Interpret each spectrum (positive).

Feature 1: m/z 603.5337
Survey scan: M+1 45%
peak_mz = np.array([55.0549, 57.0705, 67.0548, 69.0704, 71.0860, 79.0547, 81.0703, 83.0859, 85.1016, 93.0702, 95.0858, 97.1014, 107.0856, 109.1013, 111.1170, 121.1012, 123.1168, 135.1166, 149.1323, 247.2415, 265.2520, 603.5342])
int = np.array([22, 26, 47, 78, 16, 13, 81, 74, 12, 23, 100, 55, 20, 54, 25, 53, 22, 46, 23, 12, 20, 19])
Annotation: Ion formula C39H71O4+; adduct and structure open. Class: Glycerolipids. Confidence 1.00. Retention 20.9 min. Energy setting: 30.
Annotated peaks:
  55.0549 C4H7+
  57.0705 C4H9+
  67.0548 C5H7+
  69.0704 C5H9+
  71.0860 C5H11+
  79.0547 C6H7+
  81.0703 C6H9+
  83.0859 C6H11+
  85.1016 C6H13+
  93.0702 C7H9+
  95.0858 C7H11+
  97.1014 C7H13+
  107.0856 C8H11+
  109.1013 C8H13+
  111.1170 C8H15+
  121.1012 C9H13+
  123.1168 C9H15+
  135.1166 C10H15+
  149.1323 C11H17+
  603.5342 C39H71O4+ (precursor)

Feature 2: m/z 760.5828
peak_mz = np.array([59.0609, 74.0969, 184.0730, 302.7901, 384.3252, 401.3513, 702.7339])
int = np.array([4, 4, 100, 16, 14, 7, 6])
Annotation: [M+H]+ of PC 34:1, C42H82NO8P (rule-based lipid annotation). Retention 21.0 min. Energy setting: 30.
Annotated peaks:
  74.0969 C4H12N+
  184.0730 C5H15NO4P+

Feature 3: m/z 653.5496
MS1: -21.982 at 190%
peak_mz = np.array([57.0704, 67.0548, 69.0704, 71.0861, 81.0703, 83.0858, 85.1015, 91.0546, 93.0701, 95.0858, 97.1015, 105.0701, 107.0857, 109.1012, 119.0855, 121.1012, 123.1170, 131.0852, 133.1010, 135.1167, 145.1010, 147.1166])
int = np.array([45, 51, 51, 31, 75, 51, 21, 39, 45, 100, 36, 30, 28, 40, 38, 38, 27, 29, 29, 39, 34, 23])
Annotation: Ion formula C43H73O4+; adduct and structure open. Class: Glycerolipids. Confidence 0.91. Retention 21.0 min. Energy setting: 30.
Annotated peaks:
  57.0704 C4H9+
  67.0548 C5H7+
  69.0704 C5H9+
  71.0861 C5H11+
  81.0703 C6H9+
  83.0858 C6H11+
  85.1015 C6H13+
  91.0546 C7H7+
  93.0701 C7H9+
  95.0858 C7H11+
  97.1015 C7H13+
  105.0701 C8H9+
  107.0857 C8H11+
  109.1012 C8H13+
  119.0855 C9H11+
  121.1012 C9H13+
  123.1170 C9H15+
  131.0852 C10H11+
  133.1010 C10H13+
  135.1167 C10H15+
  145.1010 C11H13+
  147.1166 C11H15+

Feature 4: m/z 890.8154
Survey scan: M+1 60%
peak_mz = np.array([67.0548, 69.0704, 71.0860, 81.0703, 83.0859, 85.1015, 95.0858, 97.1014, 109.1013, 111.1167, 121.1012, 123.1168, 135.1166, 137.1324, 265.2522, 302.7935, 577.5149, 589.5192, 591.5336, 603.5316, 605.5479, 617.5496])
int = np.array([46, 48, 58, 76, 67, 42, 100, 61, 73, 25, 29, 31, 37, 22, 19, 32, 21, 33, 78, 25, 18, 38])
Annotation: triacylglycerol; TG 53:2; C56H104O6; [M+NH4]+. Retention 21.1 min. Energy setting: 30.
Annotated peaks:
  67.0548 C5H7+
  69.0704 C5H9+
  71.0860 C5H11+
  81.0703 C6H9+
  83.0859 C6H11+
  85.1015 C6H13+
  95.0858 C7H11+
  97.1014 C7H13+
  109.1013 C8H13+
  111.1167 C8H15+
  121.1012 C9H13+
  123.1168 C9H15+
  135.1166 C10H15+
  137.1324 C10H17+
  589.5192 C38H69O4+

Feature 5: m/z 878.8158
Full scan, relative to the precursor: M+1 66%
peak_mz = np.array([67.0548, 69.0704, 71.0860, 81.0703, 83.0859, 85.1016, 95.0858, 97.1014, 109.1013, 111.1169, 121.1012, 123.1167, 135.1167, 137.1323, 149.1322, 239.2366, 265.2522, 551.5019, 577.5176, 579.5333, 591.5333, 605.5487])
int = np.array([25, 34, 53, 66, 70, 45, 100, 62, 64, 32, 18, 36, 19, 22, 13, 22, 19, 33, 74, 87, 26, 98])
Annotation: Level 3: TG 52:1 | C55H104O6 | [M+NH4]+. Retention 21.1 min. Energy setting: 30.
Annotated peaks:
  67.0548 C5H7+
  69.0704 C5H9+
  71.0860 C5H11+
  81.0703 C6H9+
  83.0859 C6H11+
  85.1016 C6H13+
  95.0858 C7H11+
  97.1014 C7H13+
  109.1013 C8H13+
  111.1169 C8H15+
  121.1012 C9H13+
  123.1167 C9H15+
  135.1167 C10H15+
  137.1323 C10H17+
  149.1322 C11H17+
  239.2366 C16H31O+
  265.2522 C18H33O+

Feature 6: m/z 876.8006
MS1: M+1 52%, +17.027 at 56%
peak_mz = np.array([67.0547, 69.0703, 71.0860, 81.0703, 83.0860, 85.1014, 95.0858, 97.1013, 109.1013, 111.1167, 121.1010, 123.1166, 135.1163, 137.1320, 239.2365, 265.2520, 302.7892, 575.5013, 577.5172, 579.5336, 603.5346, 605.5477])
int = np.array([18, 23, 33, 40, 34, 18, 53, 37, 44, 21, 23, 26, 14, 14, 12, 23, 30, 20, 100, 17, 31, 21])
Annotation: Level 3: TG 52:2 | C55H102O6 | [M+NH4]+. Retention 21.1 min. Energy setting: 30.
Annotated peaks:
  67.0547 C5H7+
  69.0703 C5H9+
  71.0860 C5H11+
  81.0703 C6H9+
  83.0860 C6H11+
  85.1014 C6H13+
  95.0858 C7H11+
  97.1013 C7H13+
  109.1013 C8H13+
  111.1167 C8H15+
  121.1010 C9H13+
  123.1166 C9H15+
  135.1163 C10H15+
  137.1320 C10H17+
  239.2365 C16H31O+
  603.5346 C39H71O4+

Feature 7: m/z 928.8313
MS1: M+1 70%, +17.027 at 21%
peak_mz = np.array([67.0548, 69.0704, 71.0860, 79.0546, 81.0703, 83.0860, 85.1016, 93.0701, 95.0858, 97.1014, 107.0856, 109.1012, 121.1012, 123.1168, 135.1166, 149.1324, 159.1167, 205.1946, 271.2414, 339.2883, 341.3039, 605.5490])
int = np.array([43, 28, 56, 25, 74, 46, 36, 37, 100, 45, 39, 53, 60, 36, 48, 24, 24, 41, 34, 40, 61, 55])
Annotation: Ion C59H110NO6+, likely [M+NH4]+ of C59H106O6; structure open. Class: Glycerolipids. Confidence 0.98. Retention 21.1 min. Energy setting: 30.
Annotated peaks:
  67.0548 C5H7+
  69.0704 C5H9+
  71.0860 C5H11+
  79.0546 C6H7+
  81.0703 C6H9+
  83.0860 C6H11+
  85.1016 C6H13+
  93.0701 C7H9+
  95.0858 C7H11+
  97.1014 C7H13+
  107.0856 C8H11+
  109.1012 C8H13+
  121.1012 C9H13+
  123.1168 C9H15+
  135.1166 C10H15+
  149.1324 C11H17+
  159.1167 C12H15+
  205.1946 C15H25+

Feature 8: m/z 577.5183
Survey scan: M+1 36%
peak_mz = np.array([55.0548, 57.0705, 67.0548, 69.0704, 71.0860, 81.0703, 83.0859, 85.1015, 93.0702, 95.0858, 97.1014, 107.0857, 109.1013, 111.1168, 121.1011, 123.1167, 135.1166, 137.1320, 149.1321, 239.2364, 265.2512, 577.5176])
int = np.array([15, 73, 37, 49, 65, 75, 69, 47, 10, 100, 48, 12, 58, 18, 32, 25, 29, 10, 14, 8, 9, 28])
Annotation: Ion formula C37H69O4+; adduct and structure open. Class: Glycerolipids. Confidence 1.00. Retention 21.1 min. Energy setting: 30.
Annotated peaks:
  55.0548 C4H7+
  57.0705 C4H9+
  67.0548 C5H7+
  69.0704 C5H9+
  71.0860 C5H11+
  81.0703 C6H9+
  83.0859 C6H11+
  85.1015 C6H13+
  93.0702 C7H9+
  95.0858 C7H11+
  97.1014 C7H13+
  107.0857 C8H11+
  109.1013 C8H13+
  111.1168 C8H15+
  121.1011 C9H13+
  123.1167 C9H15+
  135.1166 C10H15+
  137.1320 C10H17+
  149.1321 C11H17+
  577.5176 C37H69O4+ (precursor)

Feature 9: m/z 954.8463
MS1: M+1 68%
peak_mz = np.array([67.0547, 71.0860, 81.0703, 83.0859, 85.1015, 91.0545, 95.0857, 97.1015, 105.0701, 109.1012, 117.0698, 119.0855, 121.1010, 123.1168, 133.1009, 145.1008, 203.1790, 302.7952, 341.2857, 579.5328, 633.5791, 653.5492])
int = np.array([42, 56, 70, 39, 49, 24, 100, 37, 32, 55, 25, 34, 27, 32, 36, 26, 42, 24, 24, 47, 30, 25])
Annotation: Ion C61H112NO6+, likely [M+NH4]+ of C61H108O6; structure open. Class: Glycerolipids. Confidence 0.92. Retention 21.1 min. Energy setting: 30.
Annotated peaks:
  67.0547 C5H7+
  71.0860 C5H11+
  81.0703 C6H9+
  83.0859 C6H11+
  85.1015 C6H13+
  91.0545 C7H7+
  95.0857 C7H11+
  97.1015 C7H13+
  105.0701 C8H9+
  109.1012 C8H13+
  117.0698 C9H9+
  119.0855 C9H11+
  121.1010 C9H13+
  123.1168 C9H15+
  133.1009 C10H13+
  145.1008 C11H13+
  203.1790 C15H23+

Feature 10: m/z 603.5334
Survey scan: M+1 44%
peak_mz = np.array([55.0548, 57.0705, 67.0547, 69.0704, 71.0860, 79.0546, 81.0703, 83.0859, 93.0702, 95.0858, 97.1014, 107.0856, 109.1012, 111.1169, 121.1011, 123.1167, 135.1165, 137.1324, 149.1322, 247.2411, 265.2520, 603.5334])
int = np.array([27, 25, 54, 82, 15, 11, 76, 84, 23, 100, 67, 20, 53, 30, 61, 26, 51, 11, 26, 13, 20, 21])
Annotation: Ion C39H71O4+, likely [M+H-H2O]+ of C39H72O5; structure open. Class: Glycerolipids. Confidence 0.95. Retention 21.1 min. Energy setting: 30.
Annotated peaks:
  55.0548 C4H7+
  57.0705 C4H9+
  67.0547 C5H7+
  69.0704 C5H9+
  71.0860 C5H11+
  79.0546 C6H7+
  81.0703 C6H9+
  83.0859 C6H11+
  93.0702 C7H9+
  95.0858 C7H11+
  97.1014 C7H13+
  107.0856 C8H11+
  109.1012 C8H13+
  111.1169 C8H15+
  121.1011 C9H13+
  123.1167 C9H15+
  135.1165 C10H15+
  137.1324 C10H17+
  149.1322 C11H17+
  603.5334 C39H71O4+ (precursor)

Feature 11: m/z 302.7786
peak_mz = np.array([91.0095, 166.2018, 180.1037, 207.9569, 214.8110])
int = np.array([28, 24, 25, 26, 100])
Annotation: No confident match or formula. Retention 21.2 min. Energy setting: 30.

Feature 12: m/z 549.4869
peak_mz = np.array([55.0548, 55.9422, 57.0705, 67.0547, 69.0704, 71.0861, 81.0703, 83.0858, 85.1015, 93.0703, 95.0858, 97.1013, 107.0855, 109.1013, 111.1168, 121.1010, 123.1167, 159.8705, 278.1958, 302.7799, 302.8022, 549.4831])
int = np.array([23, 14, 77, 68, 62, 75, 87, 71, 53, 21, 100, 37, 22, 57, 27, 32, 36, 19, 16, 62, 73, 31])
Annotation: Ion C35H65O4+, likely [M+H-H2O]+ of C35H66O5; structure open. Class: Glycerolipids. Confidence 0.94. Retention 21.2 min. Energy setting: 30.
Annotated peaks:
  55.0548 C4H7+
  57.0705 C4H9+
  67.0547 C5H7+
  69.0704 C5H9+
  71.0861 C5H11+
  81.0703 C6H9+
  83.0858 C6H11+
  85.1015 C6H13+
  93.0703 C7H9+
  95.0858 C7H11+
  97.1013 C7H13+
  107.0855 C8H11+
  109.1013 C8H13+
  111.1168 C8H15+
  121.1010 C9H13+
  123.1167 C9H15+
  549.4831 C35H65O4+ (precursor)

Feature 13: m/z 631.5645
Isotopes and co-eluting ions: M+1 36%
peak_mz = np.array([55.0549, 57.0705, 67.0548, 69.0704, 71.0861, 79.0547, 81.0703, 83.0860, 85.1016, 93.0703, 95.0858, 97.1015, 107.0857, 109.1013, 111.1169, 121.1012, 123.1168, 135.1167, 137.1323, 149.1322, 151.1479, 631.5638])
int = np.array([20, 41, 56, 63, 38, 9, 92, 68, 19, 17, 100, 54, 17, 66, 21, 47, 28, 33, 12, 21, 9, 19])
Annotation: Tentative composition C41H75O4+. Retention 21.3 min. Energy setting: 30.
Annotated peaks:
  55.0549 C4H7+
  57.0705 C4H9+
  67.0548 C5H7+
  69.0704 C5H9+
  71.0861 C5H11+
  79.0547 C6H7+
  81.0703 C6H9+
  83.0860 C6H11+
  85.1016 C6H13+
  93.0703 C7H9+
  95.0858 C7H11+
  97.1015 C7H13+
  107.0857 C8H11+
  109.1013 C8H13+
  111.1169 C8H15+
  121.1012 C9H13+
  123.1168 C9H15+
  135.1167 C10H15+
  137.1323 C10H17+
  149.1322 C11H17+
  151.1479 C11H19+
  631.5638 C41H75O4+ (precursor)

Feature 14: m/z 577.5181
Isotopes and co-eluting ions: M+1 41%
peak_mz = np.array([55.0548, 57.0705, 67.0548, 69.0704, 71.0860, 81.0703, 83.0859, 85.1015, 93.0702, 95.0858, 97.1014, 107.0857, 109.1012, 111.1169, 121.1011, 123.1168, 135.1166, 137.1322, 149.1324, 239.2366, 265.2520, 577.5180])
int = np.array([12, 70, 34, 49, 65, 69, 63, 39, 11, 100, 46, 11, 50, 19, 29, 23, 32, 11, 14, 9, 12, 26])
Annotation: Ion formula C37H69O4+; adduct and structure open. Class: Glycerolipids. Confidence 1.00. Retention 21.3 min. Energy setting: 30.
Annotated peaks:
  55.0548 C4H7+
  57.0705 C4H9+
  67.0548 C5H7+
  69.0704 C5H9+
  71.0860 C5H11+
  81.0703 C6H9+
  83.0859 C6H11+
  85.1015 C6H13+
  93.0702 C7H9+
  95.0858 C7H11+
  97.1014 C7H13+
  107.0857 C8H11+
  109.1012 C8H13+
  111.1169 C8H15+
  121.1011 C9H13+
  123.1168 C9H15+
  135.1166 C10H15+
  137.1322 C10H17+
  149.1324 C11H17+
  239.2366 C16H31O+
  577.5180 C37H69O4+ (precursor)

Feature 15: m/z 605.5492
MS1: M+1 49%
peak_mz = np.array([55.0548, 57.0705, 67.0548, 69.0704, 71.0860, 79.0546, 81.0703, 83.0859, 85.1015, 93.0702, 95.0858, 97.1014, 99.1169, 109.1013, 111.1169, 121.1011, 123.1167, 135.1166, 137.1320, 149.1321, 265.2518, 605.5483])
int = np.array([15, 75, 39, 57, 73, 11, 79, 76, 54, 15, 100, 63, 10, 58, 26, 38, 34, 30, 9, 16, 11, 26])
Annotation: Ion formula C39H73O4+; adduct and structure open. Class: Glycerolipids. Confidence 1.00. Retention 21.3 min. Energy setting: 30.
Annotated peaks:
  55.0548 C4H7+
  57.0705 C4H9+
  67.0548 C5H7+
  69.0704 C5H9+
  71.0860 C5H11+
  79.0546 C6H7+
  81.0703 C6H9+
  83.0859 C6H11+
  85.1015 C6H13+
  93.0702 C7H9+
  95.0858 C7H11+
  97.1014 C7H13+
  99.1169 C7H15+
  109.1013 C8H13+
  111.1169 C8H15+
  121.1011 C9H13+
  123.1167 C9H15+
  135.1166 C10H15+
  137.1320 C10H17+
  149.1321 C11H17+
  605.5483 C39H73O4+ (precursor)

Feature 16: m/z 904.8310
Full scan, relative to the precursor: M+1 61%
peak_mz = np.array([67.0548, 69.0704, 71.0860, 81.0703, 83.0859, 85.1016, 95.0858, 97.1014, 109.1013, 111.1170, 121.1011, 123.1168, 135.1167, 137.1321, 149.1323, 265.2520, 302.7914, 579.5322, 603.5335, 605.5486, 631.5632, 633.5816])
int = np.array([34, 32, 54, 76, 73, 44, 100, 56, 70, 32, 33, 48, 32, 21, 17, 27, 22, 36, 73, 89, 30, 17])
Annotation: Level 3: TG 54:2 | C57H106O6 | [M+NH4]+. Retention 21.3 min. Energy setting: 30.
Annotated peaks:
  67.0548 C5H7+
  69.0704 C5H9+
  71.0860 C5H11+
  81.0703 C6H9+
  83.0859 C6H11+
  85.1016 C6H13+
  95.0858 C7H11+
  97.1014 C7H13+
  109.1013 C8H13+
  111.1170 C8H15+
  121.1011 C9H13+
  123.1168 C9H15+
  135.1167 C10H15+
  137.1321 C10H17+
  149.1323 C11H17+
  633.5816 C41H77O4+

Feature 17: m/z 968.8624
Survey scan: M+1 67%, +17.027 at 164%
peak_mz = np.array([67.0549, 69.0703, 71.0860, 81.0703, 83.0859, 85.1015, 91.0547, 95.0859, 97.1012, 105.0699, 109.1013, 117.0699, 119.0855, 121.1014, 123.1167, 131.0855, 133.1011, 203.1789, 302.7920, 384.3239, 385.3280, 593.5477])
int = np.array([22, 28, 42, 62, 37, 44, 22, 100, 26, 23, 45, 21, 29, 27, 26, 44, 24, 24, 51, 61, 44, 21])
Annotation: Ion C62H114NO6+, likely [M+NH4]+ of C62H110O6; structure open. Class: Glycerolipids. Confidence 0.95. Retention 21.3 min. Energy setting: 30.
Annotated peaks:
  67.0549 C5H7+
  69.0703 C5H9+
  71.0860 C5H11+
  81.0703 C6H9+
  83.0859 C6H11+
  85.1015 C6H13+
  91.0547 C7H7+
  95.0859 C7H11+
  97.1012 C7H13+
  105.0699 C8H9+
  109.1013 C8H13+
  117.0699 C9H9+
  119.0855 C9H11+
  121.1014 C9H13+
  123.1167 C9H15+
  131.0855 C10H11+
  133.1011 C10H13+
  203.1789 C15H23+

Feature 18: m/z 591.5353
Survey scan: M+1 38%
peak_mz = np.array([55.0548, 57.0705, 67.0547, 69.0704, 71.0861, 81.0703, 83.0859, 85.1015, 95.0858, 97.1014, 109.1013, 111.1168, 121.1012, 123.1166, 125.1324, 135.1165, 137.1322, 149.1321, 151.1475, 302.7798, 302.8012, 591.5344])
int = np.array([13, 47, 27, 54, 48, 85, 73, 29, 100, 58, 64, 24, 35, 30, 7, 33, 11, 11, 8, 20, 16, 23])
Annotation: Ion formula C38H71O4+; adduct and structure open. Class: Glycerolipids. Confidence 1.00. Retention 21.3 min. Energy setting: 30.
Annotated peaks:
  55.0548 C4H7+
  57.0705 C4H9+
  67.0547 C5H7+
  69.0704 C5H9+
  71.0861 C5H11+
  81.0703 C6H9+
  83.0859 C6H11+
  85.1015 C6H13+
  95.0858 C7H11+
  97.1014 C7H13+
  109.1013 C8H13+
  111.1168 C8H15+
  121.1012 C9H13+
  123.1166 C9H15+
  125.1324 C9H17+
  135.1165 C10H15+
  137.1322 C10H17+
  149.1321 C11H17+
  151.1475 C11H19+
  591.5344 C38H71O4+ (precursor)

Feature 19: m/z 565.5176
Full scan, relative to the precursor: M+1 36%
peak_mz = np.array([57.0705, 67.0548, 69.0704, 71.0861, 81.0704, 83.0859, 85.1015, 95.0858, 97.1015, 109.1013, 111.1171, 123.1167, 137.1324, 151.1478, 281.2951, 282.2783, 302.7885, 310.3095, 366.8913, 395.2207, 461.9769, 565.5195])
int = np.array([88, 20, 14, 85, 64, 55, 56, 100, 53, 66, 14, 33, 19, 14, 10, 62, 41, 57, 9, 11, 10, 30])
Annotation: Tentative composition C36H69O4+. Retention 21.3 min. Energy setting: 30.
Annotated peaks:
  57.0705 C4H9+
  67.0548 C5H7+
  69.0704 C5H9+
  71.0861 C5H11+
  81.0704 C6H9+
  83.0859 C6H11+
  85.1015 C6H13+
  95.0858 C7H11+
  97.1015 C7H13+
  109.1013 C8H13+
  111.1171 C8H15+
  123.1167 C9H15+
  137.1324 C10H17+
  151.1478 C11H19+
  565.5195 C36H69O4+ (precursor)

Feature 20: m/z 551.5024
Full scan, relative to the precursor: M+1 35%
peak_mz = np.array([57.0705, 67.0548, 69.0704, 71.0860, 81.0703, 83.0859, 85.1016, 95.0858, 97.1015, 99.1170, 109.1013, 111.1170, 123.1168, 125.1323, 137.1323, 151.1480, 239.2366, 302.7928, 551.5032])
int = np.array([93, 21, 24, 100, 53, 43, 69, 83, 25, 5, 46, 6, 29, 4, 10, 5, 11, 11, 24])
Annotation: Ion formula C35H67O4+; adduct and structure open. Class: Glycerolipids. Confidence 1.00. Retention 21.3 min. Energy setting: 30.
Annotated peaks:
  57.0705 C4H9+
  67.0548 C5H7+
  69.0704 C5H9+
  71.0860 C5H11+
  81.0703 C6H9+
  83.0859 C6H11+
  85.1016 C6H13+
  95.0858 C7H11+
  97.1015 C7H13+
  99.1170 C7H15+
  109.1013 C8H13+
  111.1170 C8H15+
  123.1168 C9H15+
  125.1323 C9H17+
  137.1323 C10H17+
  151.1480 C11H19+
  239.2366 C16H31O+
  551.5032 C35H67O4+ (precursor)

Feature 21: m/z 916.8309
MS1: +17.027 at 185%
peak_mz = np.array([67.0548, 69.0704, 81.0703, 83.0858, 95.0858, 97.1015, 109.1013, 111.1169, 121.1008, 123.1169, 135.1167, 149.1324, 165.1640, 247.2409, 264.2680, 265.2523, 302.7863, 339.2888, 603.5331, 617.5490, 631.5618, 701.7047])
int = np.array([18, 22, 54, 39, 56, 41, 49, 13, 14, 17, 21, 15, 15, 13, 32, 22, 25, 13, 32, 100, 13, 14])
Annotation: [M+NH4]+ of TG 55:3, C58H106O6 (rule-based lipid annotation). Retention 21.3 min. Energy setting: 30.
Annotated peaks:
  67.0548 C5H7+
  69.0704 C5H9+
  81.0703 C6H9+
  83.0858 C6H11+
  95.0858 C7H11+
  97.1015 C7H13+
  109.1013 C8H13+
  111.1169 C8H15+
  121.1008 C9H13+
  123.1169 C9H15+
  135.1167 C10H15+
  149.1324 C11H17+
  165.1640 C12H21+
  265.2523 C18H33O+

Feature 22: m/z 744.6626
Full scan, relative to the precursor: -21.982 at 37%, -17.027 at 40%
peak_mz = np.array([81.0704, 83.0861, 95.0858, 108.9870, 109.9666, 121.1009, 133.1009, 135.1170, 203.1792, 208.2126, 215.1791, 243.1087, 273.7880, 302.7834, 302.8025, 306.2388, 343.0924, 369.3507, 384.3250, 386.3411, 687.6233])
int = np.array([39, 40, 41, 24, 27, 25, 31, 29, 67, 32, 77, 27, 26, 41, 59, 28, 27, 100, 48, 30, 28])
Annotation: Fragments are those of a cholesteryl ester. Mass fits CE 24:5, C51H82O2, as [M+NH4]+. Retention 21.4 min. Energy setting: 30.
Annotated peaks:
  81.0704 C6H9+
  83.0861 C6H11+
  95.0858 C7H11+
  121.1009 C9H13+
  133.1009 C10H13+
  135.1170 C10H15+
  203.1792 C15H23+
  215.1791 C16H23+

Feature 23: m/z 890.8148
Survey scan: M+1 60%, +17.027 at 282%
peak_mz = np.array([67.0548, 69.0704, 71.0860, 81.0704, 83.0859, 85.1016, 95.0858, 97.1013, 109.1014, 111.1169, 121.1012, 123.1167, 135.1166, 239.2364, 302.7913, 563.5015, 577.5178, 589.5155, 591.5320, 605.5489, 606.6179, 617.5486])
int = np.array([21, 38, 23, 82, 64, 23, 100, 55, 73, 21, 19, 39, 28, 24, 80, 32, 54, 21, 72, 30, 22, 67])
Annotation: Ion formula C56H108NO6+; adduct and structure open. Class: Glycerolipids. Confidence 0.96. Retention 21.4 min. Energy setting: 30.
Annotated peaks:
  67.0548 C5H7+
  69.0704 C5H9+
  71.0860 C5H11+
  81.0704 C6H9+
  83.0859 C6H11+
  85.1016 C6H13+
  95.0858 C7H11+
  97.1013 C7H13+
  109.1014 C8H13+
  111.1169 C8H15+
  121.1012 C9H13+
  123.1167 C9H15+
  135.1166 C10H15+
  606.6179 C40H80NO2+

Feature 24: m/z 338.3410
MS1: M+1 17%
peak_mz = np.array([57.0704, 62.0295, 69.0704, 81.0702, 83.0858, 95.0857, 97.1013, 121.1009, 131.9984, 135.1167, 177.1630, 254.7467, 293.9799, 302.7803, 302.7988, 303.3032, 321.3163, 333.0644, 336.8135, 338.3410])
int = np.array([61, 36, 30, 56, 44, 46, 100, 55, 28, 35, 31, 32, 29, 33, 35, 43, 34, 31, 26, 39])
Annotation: Ion formula C22H44NO+; adduct and structure open. Confidence 0.99. Retention 21.4 min. Energy setting: 30.
Annotated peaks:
  57.0704 C4H9+
  69.0704 C5H9+
  81.0702 C6H9+
  83.0858 C6H11+
  95.0857 C7H11+
  97.1013 C7H13+
  121.1009 C9H13+
  135.1167 C10H15+
  321.3163 C22H41O+
  338.3410 C22H44NO+ (precursor)

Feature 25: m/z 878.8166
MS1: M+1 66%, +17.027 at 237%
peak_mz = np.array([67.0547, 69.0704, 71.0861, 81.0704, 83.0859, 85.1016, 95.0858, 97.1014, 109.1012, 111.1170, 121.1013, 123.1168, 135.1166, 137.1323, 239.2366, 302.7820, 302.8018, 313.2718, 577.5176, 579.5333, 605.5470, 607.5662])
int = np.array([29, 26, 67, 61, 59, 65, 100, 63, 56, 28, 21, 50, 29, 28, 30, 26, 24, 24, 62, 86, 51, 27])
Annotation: triacylglycerol; TG 52:1; C55H104O6; [M+NH4]+. Retention 21.4 min. Energy setting: 30.
Annotated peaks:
  67.0547 C5H7+
  69.0704 C5H9+
  71.0861 C5H11+
  81.0704 C6H9+
  83.0859 C6H11+
  85.1016 C6H13+
  95.0858 C7H11+
  97.1014 C7H13+
  109.1012 C8H13+
  111.1170 C8H15+
  121.1013 C9H13+
  123.1168 C9H15+
  135.1166 C10H15+
  137.1323 C10H17+
  239.2366 C16H31O+
  607.5662 C39H75O4+

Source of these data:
Acquired on: Thermo Q Exactive HF-X Orbitrap
Method: data-dependent MS2, positive mode
Run type: pooled QC
Run details: material: Hep3B Cells; chromatography: Reversed phase; Thermo Accucore C30 (150 x 2.1mm,2.6um)
Title: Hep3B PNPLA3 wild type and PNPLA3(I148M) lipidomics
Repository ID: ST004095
